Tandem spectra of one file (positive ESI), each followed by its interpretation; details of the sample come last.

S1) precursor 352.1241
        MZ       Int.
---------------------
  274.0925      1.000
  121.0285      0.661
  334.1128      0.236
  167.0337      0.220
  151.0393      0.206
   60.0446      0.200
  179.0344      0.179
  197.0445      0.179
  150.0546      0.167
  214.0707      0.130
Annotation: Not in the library, but it fragments like Aceneuramic acid (CC(=O)NC(C(O)CC(=O)C(=O)O)C(O)C(O)C(O)CO) offset by +42.0106 = +C2H2O. Formula C13H21NO10, [M+H]+. Reads as an acetyl group added. The scaffold is a hypothesis. It comes off at 7.5 min.
Peaks: 334.1128 = C13H20NO9+ (loss of H2O); 274.0925 = C11H16NO7+ (loss of C2H6O3); 214.0707 = C9H12NO5+; 179.0344 = C9H7O4+; 167.0337 = C8H7O4+; 151.0393 = C8H7O3+; 150.0546 = C8H8NO2+; 121.0285 = C7H5O2+; 60.0446 = C2H6NO+

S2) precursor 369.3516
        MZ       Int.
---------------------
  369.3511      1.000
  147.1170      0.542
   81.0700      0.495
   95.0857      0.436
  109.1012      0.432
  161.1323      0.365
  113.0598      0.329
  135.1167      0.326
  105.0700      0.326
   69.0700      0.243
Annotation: The ion is C27H45+. Class: Steroids and steroid derivatives. It comes off at 7.0 min.
Peaks: 369.3511 = C27H45+ precursor; 161.1323 = C12H17+; 147.1170 = C11H15+; 135.1167 = C10H15+; 109.1012 = C8H13+; 105.0700 = C8H9+; 95.0857 = C7H11+; 81.0700 = C6H9+; 69.0700 = C5H9+

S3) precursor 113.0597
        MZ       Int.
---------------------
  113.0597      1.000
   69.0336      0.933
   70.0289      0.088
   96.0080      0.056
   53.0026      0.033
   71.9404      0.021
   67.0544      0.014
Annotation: The ion is C6H9O2+. It comes off at 7.4 min.
Peaks: 113.0597 = C6H9O2+ precursor; 69.0336 = C4H5O+ (loss of C2H4O)
Structure candidates for C6H10O3 [M+H-H2O]+, most likely first: (Hydroxyethyl)methacrylate, C=C(C)C(=O)OCCO: 38%; not listed: 62%

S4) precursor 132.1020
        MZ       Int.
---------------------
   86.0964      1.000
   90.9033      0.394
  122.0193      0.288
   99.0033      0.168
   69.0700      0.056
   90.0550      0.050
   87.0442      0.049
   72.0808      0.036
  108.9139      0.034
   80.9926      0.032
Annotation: Ion C6H14NO2+, likely [M+H]+ of C6H13NO2; structure open. It comes off at 7.2 min.
Peaks: 90.0550 = C3H8NO2+ (loss of C3H6); 87.0442 = C4H7O2+ (loss of C2H7N); 86.0964 = C5H12N+ (loss of CH2O2); 69.0700 = C5H9+ (loss of CH5NO2)
Structure candidates for C6H13NO2 [M+H]+, most likely first: Leucine, CC(C)CC(N)C(=O)O: 22%; Isoleucine, CCC(C)C(N)C(=O)O: 13%; Norleucine, CCCCC(N)C(=O)O: 3%; not listed: 62%

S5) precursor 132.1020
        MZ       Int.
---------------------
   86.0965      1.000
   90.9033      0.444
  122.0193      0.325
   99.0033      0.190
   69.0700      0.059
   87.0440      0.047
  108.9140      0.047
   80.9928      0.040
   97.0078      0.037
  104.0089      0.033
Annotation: Ion C6H14NO2+, likely [M+H]+ of C6H13NO2; structure open. It comes off at 7.3 min.
Peaks: 87.0440 = C4H7O2+ (loss of C2H7N); 86.0965 = C5H12N+ (loss of CH2O2); 69.0700 = C5H9+ (loss of CH5NO2)
Structure candidates for C6H13NO2 [M+H]+, most likely first: Leucine, CC(C)CC(N)C(=O)O: 22%; Isoleucine, CCC(C)C(N)C(=O)O: 13%; Norleucine, CCCCC(N)C(=O)O: 3%; not listed: 62%

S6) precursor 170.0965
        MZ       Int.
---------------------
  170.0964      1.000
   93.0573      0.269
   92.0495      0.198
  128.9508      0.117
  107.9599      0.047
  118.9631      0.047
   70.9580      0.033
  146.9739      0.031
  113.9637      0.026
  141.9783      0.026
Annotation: The ion is C12H12N+. It comes off at 7.1 min.
Peaks: 170.0964 = C12H12N+ precursor; 93.0573 = C6H7N+•; 92.0495 = C6H6N+ (loss of C6H6)

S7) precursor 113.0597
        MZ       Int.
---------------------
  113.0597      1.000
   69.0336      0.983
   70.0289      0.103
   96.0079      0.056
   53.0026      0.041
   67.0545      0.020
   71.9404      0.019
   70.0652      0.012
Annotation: The ion is C6H9O2+. It comes off at 7.0 min.
Peaks: 113.0597 = C6H9O2+ precursor; 69.0336 = C4H5O+ (loss of C2H4O); 53.0026 = C3HO+ (loss of C3H8O)
Structure candidates for C6H10O3 [M+H-H2O]+, most likely first: (Hydroxyethyl)methacrylate, C=C(C)C(=O)OCCO: 38%; not listed: 62%

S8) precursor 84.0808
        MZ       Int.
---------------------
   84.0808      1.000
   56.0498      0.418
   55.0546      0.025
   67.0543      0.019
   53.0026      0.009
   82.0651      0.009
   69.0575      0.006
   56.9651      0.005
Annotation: The ion is C5H10N+. It comes off at 7.4 min.
Peaks: 84.0808 = C5H10N+ precursor; 67.0543 = C5H7+ (loss of NH3); 56.0498 = C3H6N+ (loss of C2H4); 55.0546 = C4H7+ (loss of CH3N)

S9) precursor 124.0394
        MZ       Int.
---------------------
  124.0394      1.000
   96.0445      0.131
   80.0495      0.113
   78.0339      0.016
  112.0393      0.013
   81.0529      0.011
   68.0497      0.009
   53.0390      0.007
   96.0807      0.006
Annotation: Neutral formula C6H5NO2 ([M+H]+); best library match nicotinic acid, SMILES O=C(O)c1cccnc1. The isomer Isonicotinic acid (O=C(O)c1ccncc1) fits about as well. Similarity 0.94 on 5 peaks. It comes off at 7.3 min.
Peaks: 124.0394 = C6H6NO2+ precursor; 96.0445 = C5H6NO+ (loss of CO); 80.0495 = C5H6N+ (loss of CO2); 78.0339 = C5H4N+ (loss of CH2O2); 68.0497 = C4H6N+ (loss of C2O2); 53.0390 = C4H5+ (loss of C2HNO2)

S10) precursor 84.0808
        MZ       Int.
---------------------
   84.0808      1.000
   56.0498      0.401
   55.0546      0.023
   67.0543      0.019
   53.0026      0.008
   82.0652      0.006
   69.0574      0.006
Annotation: The ion is C5H10N+. It comes off at 7.3 min.
Peaks: 84.0808 = C5H10N+ precursor; 67.0543 = C5H7+ (loss of NH3); 56.0498 = C3H6N+ (loss of C2H4); 55.0546 = C4H7+ (loss of CH3N)
Structure candidates, most likely first: Prolinol, OCC1CCCN1 as [M+H-H2O]+: 19%; piperidin-3-ol, OC1CCCNC1 as [M+H-H2O]+: 10%; Tetrahydropyridine, C1=CNCCC1 as [M+H]+: 5%; not listed: 66%

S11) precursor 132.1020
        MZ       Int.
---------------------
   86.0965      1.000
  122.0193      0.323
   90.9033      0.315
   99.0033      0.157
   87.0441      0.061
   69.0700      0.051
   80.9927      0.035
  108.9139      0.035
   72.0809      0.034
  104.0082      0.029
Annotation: Ion C6H14NO2+, likely [M+H]+ of C6H13NO2; structure open. Class: Carboxylic acids and derivatives. It comes off at 7.0 min.
Peaks: 87.0441 = C4H7O2+ (loss of C2H7N); 86.0965 = C5H12N+ (loss of CH2O2); 69.0700 = C5H9+ (loss of CH5NO2)
Structure candidates for C6H13NO2 [M+H]+, most likely first: Leucine, CC(C)CC(N)C(=O)O: 22%; Isoleucine, CCC(C)C(N)C(=O)O: 13%; Norleucine, CCCCC(N)C(=O)O: 3%; not listed: 62%

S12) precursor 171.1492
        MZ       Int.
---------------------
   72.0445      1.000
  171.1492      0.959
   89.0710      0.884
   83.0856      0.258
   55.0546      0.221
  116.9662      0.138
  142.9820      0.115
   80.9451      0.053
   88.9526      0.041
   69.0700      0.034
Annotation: Ion C9H19N2O+, likely [M+H]+ of C9H18N2O; structure open. It comes off at 7.2 min.
Peaks: 171.1492 = C9H19N2O+ precursor; 89.0710 = C3H9N2O+ (loss of C6H10); 83.0856 = C6H11+ (loss of C3H8N2O); 72.0445 = C3H6NO+ (loss of C6H13N); 55.0546 = C4H7+
Structure candidates for C9H18N2O [M+H]+, most likely first: 3-Cyclohexyl-1,1-dimethylurea, CN(C)C(=O)NC1CCCCC1: 28%; not listed: 72%

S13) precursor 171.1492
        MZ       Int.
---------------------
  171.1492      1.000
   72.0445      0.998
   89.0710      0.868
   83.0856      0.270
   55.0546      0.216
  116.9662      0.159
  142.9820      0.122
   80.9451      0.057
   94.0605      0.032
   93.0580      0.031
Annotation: Ion C9H19N2O+, likely [M+H]+ of C9H18N2O; structure open. It comes off at 7.4 min.
Peaks: 171.1492 = C9H19N2O+ precursor; 89.0710 = C3H9N2O+ (loss of C6H10); 83.0856 = C6H11+ (loss of C3H8N2O); 72.0445 = C3H6NO+ (loss of C6H13N); 55.0546 = C4H7+
Structure candidates for C9H18N2O [M+H]+, most likely first: 3-Cyclohexyl-1,1-dimethylurea, CN(C)C(=O)NC1CCCCC1: 28%; not listed: 72%

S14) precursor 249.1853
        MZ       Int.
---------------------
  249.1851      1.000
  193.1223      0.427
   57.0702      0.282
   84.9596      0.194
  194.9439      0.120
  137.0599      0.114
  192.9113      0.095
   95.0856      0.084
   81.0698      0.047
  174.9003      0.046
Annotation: The ion is C16H25O2+. It comes off at 7.5 min.
Peaks: 249.1851 = C16H25O2+ precursor; 193.1223 = C12H17O2+ (loss of C4H8); 137.0599 = C8H9O2+; 95.0856 = C7H11+; 81.0698 = C6H9+; 57.0702 = C4H9+

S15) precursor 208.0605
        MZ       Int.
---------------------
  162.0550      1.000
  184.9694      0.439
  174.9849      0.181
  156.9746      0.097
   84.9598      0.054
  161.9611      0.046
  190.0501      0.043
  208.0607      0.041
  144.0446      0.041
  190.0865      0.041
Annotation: Ion C10H10NO4+, likely [M+H]+ of C10H9NO4; structure open. It comes off at 6.9 min.
Peaks: 208.0607 = C10H10NO4+ precursor; 190.0501 = C10H8NO3+ (loss of H2O); 162.0550 = C9H8NO2+ (loss of CH2O2); 144.0446 = C9H6NO+ (loss of CH2O2 + H2O)
Structure candidates for C10H9NO4 [M+H]+, most likely first: 2-(6-hydroxy-2-oxo-1,3-dihydroindol-3-yl)acetic acid, O=C(O)CC1C(=O)Nc2cc(O)ccc21: 15%; 2-(5-hydroxy-2-oxo-1,3-dihydroindol-3-yl)acetic acid, O=C(O)CC1C(=O)Nc2ccc(O)cc21 (in silico): 7%; 2-(7-hydroxy-2-oxo-1,3-dihydroindol-3-yl)acetic acid, O=C(O)CC1C(=O)Nc2c(O)cccc21: 4%; not listed: 74%

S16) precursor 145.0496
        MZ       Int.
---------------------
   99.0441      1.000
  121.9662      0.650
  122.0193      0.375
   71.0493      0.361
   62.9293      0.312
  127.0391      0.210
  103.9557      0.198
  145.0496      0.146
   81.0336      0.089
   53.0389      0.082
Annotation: The ion is C6H9O4+. It comes off at 7.0 min.
Peaks: 145.0496 = C6H9O4+ precursor; 127.0391 = C6H7O3+ (loss of H2O); 99.0441 = C5H7O2+ (loss of CH2O2); 81.0336 = C5H5O+ (loss of CH2O2 + H2O); 71.0493 = C4H7O+ (loss of C2H2O3); 53.0389 = C4H5+ (loss of C2H4O4)

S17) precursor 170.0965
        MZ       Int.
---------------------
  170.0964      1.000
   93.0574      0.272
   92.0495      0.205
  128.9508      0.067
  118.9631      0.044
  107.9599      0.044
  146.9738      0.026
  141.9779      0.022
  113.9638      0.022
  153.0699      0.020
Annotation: The ion is C12H12N+. Class: Benzene and substituted derivatives. It comes off at 7.5 min.
Peaks: 170.0964 = C12H12N+ precursor; 153.0699 = C12H9+ (loss of NH3); 93.0574 = C6H7N+•; 92.0495 = C6H6N+ (loss of C6H6)

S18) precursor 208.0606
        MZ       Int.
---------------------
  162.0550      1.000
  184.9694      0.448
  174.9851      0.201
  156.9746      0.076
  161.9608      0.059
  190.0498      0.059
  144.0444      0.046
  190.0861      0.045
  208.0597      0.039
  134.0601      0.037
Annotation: Ion C10H10NO4+, likely [M+H]+ of C10H9NO4; structure open. It comes off at 7.1 min.
Peaks: 208.0597 = C10H10NO4+ precursor; 190.0498 = C10H8NO3+ (loss of H2O); 162.0550 = C9H8NO2+ (loss of CH2O2); 144.0444 = C9H6NO+ (loss of CH2O2 + H2O)
Structure candidates for C10H9NO4 [M+H]+, most likely first: 2-(6-hydroxy-2-oxo-1,3-dihydroindol-3-yl)acetic acid, O=C(O)CC1C(=O)Nc2cc(O)ccc21: 15%; 2-(5-hydroxy-2-oxo-1,3-dihydroindol-3-yl)acetic acid, O=C(O)CC1C(=O)Nc2ccc(O)cc21 (in silico): 7%; 2-(7-hydroxy-2-oxo-1,3-dihydroindol-3-yl)acetic acid, O=C(O)CC1C(=O)Nc2c(O)cccc21: 4%; not listed: 74%

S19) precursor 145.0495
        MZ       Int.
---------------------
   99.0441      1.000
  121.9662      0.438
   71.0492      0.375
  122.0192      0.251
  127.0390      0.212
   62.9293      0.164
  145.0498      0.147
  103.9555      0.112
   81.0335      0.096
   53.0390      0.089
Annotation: The ion is C6H9O4+. It comes off at 7.4 min.
Peaks: 145.0498 = C6H9O4+ precursor; 127.0390 = C6H7O3+ (loss of H2O); 99.0441 = C5H7O2+ (loss of CH2O2); 81.0335 = C5H5O+ (loss of CH2O2 + H2O); 71.0492 = C4H7O+ (loss of C2H2O3); 53.0390 = C4H5+ (loss of C2H4O4)

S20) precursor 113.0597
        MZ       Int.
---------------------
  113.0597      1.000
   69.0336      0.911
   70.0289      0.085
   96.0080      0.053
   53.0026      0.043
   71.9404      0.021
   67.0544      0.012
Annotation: The ion is C6H9O2+. It comes off at 7.2 min.
Peaks: 113.0597 = C6H9O2+ precursor; 69.0336 = C4H5O+ (loss of C2H4O); 53.0026 = C3HO+ (loss of C3H8O)
Structure candidates for C6H10O3 [M+H-H2O]+, most likely first: (Hydroxyethyl)methacrylate, C=C(C)C(=O)OCCO: 38%; not listed: 62%

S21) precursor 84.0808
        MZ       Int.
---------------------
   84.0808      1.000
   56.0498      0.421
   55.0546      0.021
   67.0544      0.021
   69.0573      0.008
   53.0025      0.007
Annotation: The ion is C5H10N+. It comes off at 7.0 min.
Peaks: 84.0808 = C5H10N+ precursor; 67.0544 = C5H7+ (loss of NH3); 56.0498 = C3H6N+ (loss of C2H4); 55.0546 = C4H7+ (loss of CH3N)

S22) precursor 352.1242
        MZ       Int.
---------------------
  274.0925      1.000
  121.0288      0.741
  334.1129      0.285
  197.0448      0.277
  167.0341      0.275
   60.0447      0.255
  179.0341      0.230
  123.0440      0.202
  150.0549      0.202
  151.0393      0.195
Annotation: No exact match. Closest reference: Aceneuramic acid, CC(=O)NC(C(O)CC(=O)C(=O)O)C(O)C(O)C(O)CO ([M+H]+ 310.1133), shifted by +42.0106 (+C2H2O). So [M+H]+ of C13H21NO10. The link is tentative. It comes off at 7.1 min.
Peaks: 334.1129 = C13H20NO9+ (loss of H2O); 274.0925 = C11H16NO7+ (loss of C2H6O3); 179.0341 = C9H7O4+; 167.0341 = C8H7O4+; 151.0393 = C8H7O3+; 150.0549 = C8H8NO2+; 123.0440 = C7H7O2+; 121.0288 = C7H5O2+; 60.0447 = C2H6NO+

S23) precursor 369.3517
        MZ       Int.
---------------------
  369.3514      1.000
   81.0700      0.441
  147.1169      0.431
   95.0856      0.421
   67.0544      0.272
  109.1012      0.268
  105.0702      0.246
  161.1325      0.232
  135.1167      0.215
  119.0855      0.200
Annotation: The ion is C27H45+. It comes off at 7.4 min.
Peaks: 369.3514 = C27H45+ precursor; 161.1325 = C12H17+; 147.1169 = C11H15+; 135.1167 = C10H15+; 119.0855 = C9H11+; 109.1012 = C8H13+; 105.0702 = C8H9+; 95.0856 = C7H11+; 81.0700 = C6H9+; 67.0544 = C5H7+

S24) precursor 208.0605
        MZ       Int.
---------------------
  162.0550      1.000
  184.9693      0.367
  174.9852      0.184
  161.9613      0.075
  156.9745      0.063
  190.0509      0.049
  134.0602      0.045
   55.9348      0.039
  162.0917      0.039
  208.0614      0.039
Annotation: Ion C10H10NO4+, likely [M+H]+ of C10H9NO4; structure open. It comes off at 7.3 min.
Peaks: 208.0614 = C10H10NO4+ precursor; 190.0509 = C10H8NO3+ (loss of H2O); 162.0550 = C9H8NO2+ (loss of CH2O2); 134.0602 = C8H8NO+ (loss of C2H2O3)
Structure candidates for C10H9NO4 [M+H]+, most likely first: 2-(6-hydroxy-2-oxo-1,3-dihydroindol-3-yl)acetic acid, O=C(O)CC1C(=O)Nc2cc(O)ccc21: 15%; 2-(5-hydroxy-2-oxo-1,3-dihydroindol-3-yl)acetic acid, O=C(O)CC1C(=O)Nc2ccc(O)cc21 (in silico): 7%; 2-(7-hydroxy-2-oxo-1,3-dihydroindol-3-yl)acetic acid, O=C(O)CC1C(=O)Nc2c(O)cccc21: 4%; not listed: 74%

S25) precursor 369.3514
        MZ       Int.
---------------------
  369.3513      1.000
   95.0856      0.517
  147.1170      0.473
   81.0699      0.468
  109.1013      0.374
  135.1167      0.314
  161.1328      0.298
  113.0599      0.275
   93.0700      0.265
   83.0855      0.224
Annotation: The ion is C27H45+. Class: Steroids and steroid derivatives. It comes off at 7.2 min.
Peaks: 369.3513 = C27H45+ precursor; 161.1328 = C12H17+; 147.1170 = C11H15+; 135.1167 = C10H15+; 109.1013 = C8H13+; 95.0856 = C7H11+; 93.0700 = C7H9+; 83.0855 = C6H11+; 81.0699 = C6H9+

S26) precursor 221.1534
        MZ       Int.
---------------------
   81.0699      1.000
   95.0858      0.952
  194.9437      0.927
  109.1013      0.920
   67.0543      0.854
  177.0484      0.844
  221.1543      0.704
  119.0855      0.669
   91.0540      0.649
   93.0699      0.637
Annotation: The ion is C14H21O2+. It comes off at 7.3 min.
Peaks: 221.1543 = C14H21O2+ precursor; 119.0855 = C9H11+; 109.1013 = C8H13+; 95.0858 = C7H11+; 93.0699 = C7H9+; 91.0540 = C7H7+; 81.0699 = C6H9+; 67.0543 = C5H7+

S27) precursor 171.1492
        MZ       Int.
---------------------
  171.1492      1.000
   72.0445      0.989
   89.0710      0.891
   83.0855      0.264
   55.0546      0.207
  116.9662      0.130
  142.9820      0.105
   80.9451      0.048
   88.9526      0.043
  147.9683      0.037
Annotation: Ion C9H19N2O+, likely [M+H]+ of C9H18N2O; structure open. It comes off at 7.0 min.
Peaks: 171.1492 = C9H19N2O+ precursor; 89.0710 = C3H9N2O+ (loss of C6H10); 83.0855 = C6H11+ (loss of C3H8N2O); 72.0445 = C3H6NO+ (loss of C6H13N); 55.0546 = C4H7+
Structure candidates for C9H18N2O [M+H]+, most likely first: 3-Cyclohexyl-1,1-dimethylurea, CN(C)C(=O)NC1CCCCC1: 28%; not listed: 72%

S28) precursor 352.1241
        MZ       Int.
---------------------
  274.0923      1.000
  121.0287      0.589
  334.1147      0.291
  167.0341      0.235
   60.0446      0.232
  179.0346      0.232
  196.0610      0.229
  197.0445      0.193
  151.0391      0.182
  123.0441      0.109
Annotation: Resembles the [M+H]+ spectrum of Aceneuramic acid (CC(=O)NC(C(O)CC(=O)C(=O)O)C(O)C(O)C(O)CO, m/z 310.1133); the precursor differs by +C2H2O. Formula C13H21NO10, [M+H]+. The link is tentative. It comes off at 7.3 min.
Peaks: 334.1147 = C13H20NO9+ (loss of H2O); 274.0923 = C11H16NO7+ (loss of C2H6O3); 179.0346 = C9H7O4+; 167.0341 = C8H7O4+; 151.0391 = C8H7O3+; 123.0441 = C7H7O2+; 121.0287 = C7H5O2+; 60.0446 = C2H6NO+

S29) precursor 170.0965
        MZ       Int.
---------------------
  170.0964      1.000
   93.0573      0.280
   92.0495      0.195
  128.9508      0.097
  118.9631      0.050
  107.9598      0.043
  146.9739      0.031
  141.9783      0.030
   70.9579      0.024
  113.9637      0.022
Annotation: The ion is C12H12N+. It comes off at 7.3 min.
Peaks: 170.0964 = C12H12N+ precursor; 93.0573 = C6H7N+•; 92.0495 = C6H6N+ (loss of C6H6)

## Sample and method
MS platform: Q Exactive
Method: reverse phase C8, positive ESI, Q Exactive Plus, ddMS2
Run type: blank
Dataset: Mice GIMap Large-Intestine Positive
